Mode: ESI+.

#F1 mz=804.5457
Strong [above 33% of base peak]: 184.0747, 804.5516 [precursor] | Medium [8-33%]: 146.9818 [C2H5NaO4P+], 621.4893, 622.4929, 745.4816 [C41H71NaO8P+], 746.4785 [C40H70NNaO8P+] | Weak [below 8%]: 186.0826, 802.8752
Annotation: The ion is C44H80NNaO8P+. Class: Glycerophospholipids. It comes off at 868 s.

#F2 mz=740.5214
Strong [above 33% of base peak]: 599.5028, 600.5065, 740.5286 [precursor] | Medium [8-33%]: 184.0770 [C12H10NO+], 313.2744 [C19H37O3+], 330.2870, 601.5024 [C35H70O5P+] | Weak [below 8%]: 282.2833 [C18H36NO+], 599.4155 [C33H60O7P+], 737.5277, 738.5160
Annotation: The ion is C41H75NO8P+. It comes off at 784 s.

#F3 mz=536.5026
Strong [above 33% of base peak]: 262.2553 [C18H32N+], 518.4929 [C34H64NO2+] | Medium [8-33%]: 250.2555 [C17H32N+], 263.2580, 264.2734, 280.2663 [C18H34NO+], 500.4868 [C34H62NO+], 519.4943 | Weak [below 8%]: 251.2623, 298.2412 [C17H32NO3+], 520.5036
Annotation: Likely formula C34H65NO3 ([M+H]+, ion C34H66NO3+). Class: Sphingolipids. It comes off at 788 s.

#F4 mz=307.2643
Strong [above 33% of base peak]: 81.0696 [C6H9+], 83.0857 [C6H11+], 97.0648 [C6H9O+], 97.1014 [C7H13+], 109.1022 [C8H13+], 149.1342 [C11H17+], 245.2337, 247.2438 [C18H31+], 263.2410 [C18H31O+] | Medium [8-33%]: 95.0875 [C7H11+], 123.1167 [C9H15+], 161.1327 [C12H17+], 205.1989, 307.2686 [precursor]
Annotation: The ion is C20H35O2+. It comes off at 900 s.

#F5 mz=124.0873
Strong [above 33% of base peak]: 124.0880 [precursor] | Weak [below 8%]: 83.0602 [C4H7N2+], 84.0559 [C3H6N3+]
Annotation: The ion is C6H10N3+. It comes off at 853 s.

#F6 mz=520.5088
Strong [above 33% of base peak]: 264.2708 [C18H34N+], 520.5091 [precursor] | Medium [8-33%]: 252.2715 [C17H34N+], 265.2759, 282.2846, 502.4979 [C34H64NO+] | Weak [below 8%]: 123.1186 [C9H15+], 283.2770, 403.3607
Annotation: The ion is C34H66NO2+. It comes off at 827 s.

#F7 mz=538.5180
Strong [above 33% of base peak]: 264.2702 [C18H34N+], 520.5080 [C34H66NO2+] | Medium [8-33%]: 252.2695 [C17H34N+], 265.2736, 282.2792 [C18H36NO+], 502.4978 [C34H64NO+], 521.5131 | Weak [below 8%]: 522.5148
Annotation: Cer 18:1;O2/16:0, C34H67NO3, [M+H]+ (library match). Double-bond positions are not determined. It comes off at 833 s.

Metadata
Organism or sample type: Mus musculus
Instrument: maXis
Preparation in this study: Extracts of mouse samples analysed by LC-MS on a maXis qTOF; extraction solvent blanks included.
Genotype: Cd8a knockout
Model: MUP-uPA
Study: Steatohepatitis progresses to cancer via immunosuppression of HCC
Keywords: HCC, NAFLD, NASH
